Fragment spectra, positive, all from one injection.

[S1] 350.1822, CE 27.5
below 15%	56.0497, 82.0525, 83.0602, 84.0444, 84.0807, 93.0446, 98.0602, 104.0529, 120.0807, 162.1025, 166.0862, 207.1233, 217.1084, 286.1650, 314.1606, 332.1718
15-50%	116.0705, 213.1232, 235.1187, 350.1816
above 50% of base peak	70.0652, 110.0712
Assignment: Likely formula C16H23N5O4 ([M+H]+, ion C16H24N5O4+). Class: Polypeptides.
Peaks:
- 350.1816 = precursor
- 332.1718 = C16H22N5O3+ (loss of H2O)
- 314.1606 = C16H20N5O2+ (loss of 2 H2O)
- 235.1187 = C11H15N4O2+ (loss of C5H9NO2)
- 213.1232 = C10H17N2O3+ (loss of C6H7N3O)
- 120.0807 = C8H10N+
- 116.0705 = C5H10NO2+
- 110.0712 = C5H8N3+
- 93.0446 = C5H5N2+
- 83.0602 = C4H7N2+
- 70.0652 = C4H8N+
Candidates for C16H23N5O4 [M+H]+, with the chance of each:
- O=C(NC(Cc1cnc[nH]1)C(=O)N1CCCC1C(=O)O)C1CCCN1 (0.46)
- NC(Cc1cnc[nH]1)C(=O)N1CCCC1C(=O)N1CCCC1C(=O)O (0.22)
- none of these (0.32)

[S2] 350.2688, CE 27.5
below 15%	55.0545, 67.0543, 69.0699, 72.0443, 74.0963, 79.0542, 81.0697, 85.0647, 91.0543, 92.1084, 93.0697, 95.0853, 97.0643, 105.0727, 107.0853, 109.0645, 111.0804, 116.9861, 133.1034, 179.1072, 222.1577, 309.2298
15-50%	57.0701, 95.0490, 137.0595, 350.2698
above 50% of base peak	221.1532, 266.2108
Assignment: Composition C21H36NO3+; not identified further.
Peaks:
- 350.2698 = precursor
- 266.2108 = C16H28NO2+ (loss of C5H8O)
- 221.1532 = C14H21O2+ (loss of C7H15NO)
- 137.0595 = C8H9O2+
- 109.0645 = C7H9O+
- 95.0853 = C7H11+
- 95.0490 = C6H7O+
- 93.0697 = C7H9+
- 85.0647 = C5H9O+
- 74.0963 = C4H12N+
- 72.0443 = C3H6NO+
- 57.0701 = C4H9+

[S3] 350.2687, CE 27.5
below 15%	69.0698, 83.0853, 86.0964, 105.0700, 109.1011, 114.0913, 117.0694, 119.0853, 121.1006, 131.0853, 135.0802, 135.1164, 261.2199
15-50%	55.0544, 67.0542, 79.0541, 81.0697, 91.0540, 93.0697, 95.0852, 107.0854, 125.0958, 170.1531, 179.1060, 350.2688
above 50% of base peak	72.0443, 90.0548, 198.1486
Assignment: Level 3: C21H35NO3 | [M+H]+ | FA 18:3 amide of alanine or isomer. (N-acyl amide).
Peaks:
- 350.2688 = precursor
- 135.1164 = C10H15+
- 135.0802 = C9H11O+
- 131.0853 = C10H11+
- 121.1006 = C9H13+
- 119.0853 = C9H11+
- 117.0694 = C9H9+
- 109.1011 = C8H13+
- 107.0854 = C8H11+
- 105.0700 = C8H9+
- 95.0852 = C7H11+
- 93.0697 = C7H9+
- 91.0540 = C7H7+
- 90.0548 = C3H8NO2+
- 83.0853 = C6H11+
- 81.0697 = C6H9+
- 79.0541 = C6H7+
- 69.0698 = C5H9+
- 67.0542 = C5H7+
- 55.0544 = C4H7+

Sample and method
Organism listed for the study: Glycine max
Acquired on: Q Exactive
Dataset: Reference metabolome of Glycine max, several tissues, redundant spectra removed
